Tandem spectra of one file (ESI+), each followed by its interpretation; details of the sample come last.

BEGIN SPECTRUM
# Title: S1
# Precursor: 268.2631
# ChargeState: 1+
268.263 / 1000 C17H34NO+ (precursor)
69.070 / 543 C5H9+ (C12H25NO lost)
226.253 / 362 C15H32N+ (C2H2O lost)
83.086 / 331 C6H11+ (C11H23NO lost)
60.045 / 266 C2H6NO+
71.086 / 252 C5H11+ (C12H23NO lost)
57.070 / 229 C4H9+
97.101 / 135 C7H13+ (C10H21NO lost)
111.116 / 104 C8H15+ (C9H19NO lost)
85.101 / 97 C6H13+ (C11H21NO lost)
81.070 / 91 C6H9+ (C11H25NO lost)
244.964 / 76
55.055 / 76 C4H7+
90.977 / 70
218.218 / 63
234.126 / 62
144.934 / 61
189.910 / 56
73.029 / 53
76.050 / 53
76.976 / 50
END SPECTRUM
Ion formula C17H34NO+; adduct and structure open. Retention 2.4 min.
Ranked candidates: 8% CCCCCCCCCCCCCC(O)CNC(C)=O as [M+H-H2O]+ (in silico) | 5% CCCCCCCCCCCCC(O)C(C)NC(C)=O as [M+H-H2O]+ (in silico) | 4% N-[(E)-pentadec-2-enyl]acetamide, CCCCCCCCCCCCC=CCNC(C)=O as [M+H]+ | 83% something else

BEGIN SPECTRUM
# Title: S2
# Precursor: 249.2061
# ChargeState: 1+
59.050 / 1000 C3H7O+ (C10H22O3 lost)
57.070 / 141 C4H9+ (C9H20O4 lost)
226.954 / 98
115.112 / 43 C7H15O+ (C6H14O3 lost)
208.943 / 41
124.087 / 33
203.939 / 33
193.123 / 23
125.987 / 23
95.085 / 23
60.053 / 22
81.070 / 22
209.187 / 21
117.092 / 21
173.154 / 20
END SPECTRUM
Ion C13H29O4+, likely [M+H]+ of C13H28O4; structure open. Class: Organooxygen compounds. Retention 2.4 min.
Ranked candidates for C13H28O4 [M+H]+: 11% Tri(propylene glycol) butyl ether, CCCCOCC(C)OCC(C)OCC(C)O | 4% 2-[2-(2-butoxypropoxy)propoxy]propan-1-ol, CCCCOC(C)COC(C)COC(C)CO | 3% 3-[3-(3-butoxypropoxy)propoxy]propan-1-ol, CCCCOCCCOCCCOCCCO | 82% something else

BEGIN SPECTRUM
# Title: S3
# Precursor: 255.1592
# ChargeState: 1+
195.138 / 1000 C12H19O2+ (C2H4O2 lost)
109.101 / 175 C8H13+ (C6H10O4 lost)
149.133 / 144 C11H17+ (C3H6O4 lost)
139.076 / 128 C8H11O2+ (C6H12O2 lost)
57.070 / 105 C4H9+ (C10H14O4 lost)
151.148 / 100 C11H19+ (C3H4O4 lost)
167.143 / 86 C11H19O+ (C3H4O3 lost)
255.159 / 83 C14H23O4+ (precursor)
95.086 / 69 C7H11+ (C7H12O4 lost)
137.096 / 68 C9H13O+ (C5H10O3 lost)
135.080 / 51 C9H11O+ (C5H12O3 lost)
196.141 / 49
191.143 / 47 C13H19O+ (CH2O2 + H2O lost)
83.086 / 43 C6H11+ (C8H12O4 lost)
69.070 / 38
125.096 / 37
107.085 / 36
60.045 / 32
175.148 / 29
END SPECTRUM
Ion C14H23O4+, likely [M+H]+ of C14H22O4; structure open. Retention 2.4 min.

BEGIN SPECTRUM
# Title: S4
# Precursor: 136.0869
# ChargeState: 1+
136.087 / 1000 C7H10N3+ (precursor)
109.076 / 470 C6H9N2+ (HCN lost)
91.054 / 223
95.060 / 159 C5H7N2+ (C2H3N lost)
71.029 / 151
72.028 / 136
96.068 / 58
94.065 / 48 C6H8N+ (CH2N2 lost)
119.060 / 45 C7H7N2+ (NH3 lost)
83.038 / 41
94.045 / 32
108.081 / 31
118.066 / 30
93.070 / 30
70.942 / 30
96.056 / 28 C4H6N3+ (C3H4 lost)
80.896 / 25
END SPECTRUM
Ion formula C7H10N3+; adduct and structure open. Retention 2.2 min.

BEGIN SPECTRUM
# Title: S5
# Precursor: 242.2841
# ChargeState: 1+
242.284 / 1000 C16H36N+ (precursor)
71.086 / 219 C5H11+ (C11H25N lost)
57.070 / 168 C4H9+ (C12H27N lost)
178.960 / 54
202.037 / 43
130.159 / 36 C8H20N+ (C8H16 lost)
226.081 / 33
190.209 / 31
159.969 / 30
85.102 / 23 C6H13+ (C10H23N lost)
END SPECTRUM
Ion formula C16H36N+; adduct and structure open. Class: Organonitrogen compounds. Retention 2.4 min.

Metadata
Acquired on: Q Exactive
Run type: blank
Method: C18 RP-UHPLC positive, Q Exactive
Project: cheese cultures - Jan 2018
Keywords: cheese, bacteria, fungi, untargeted
Accession: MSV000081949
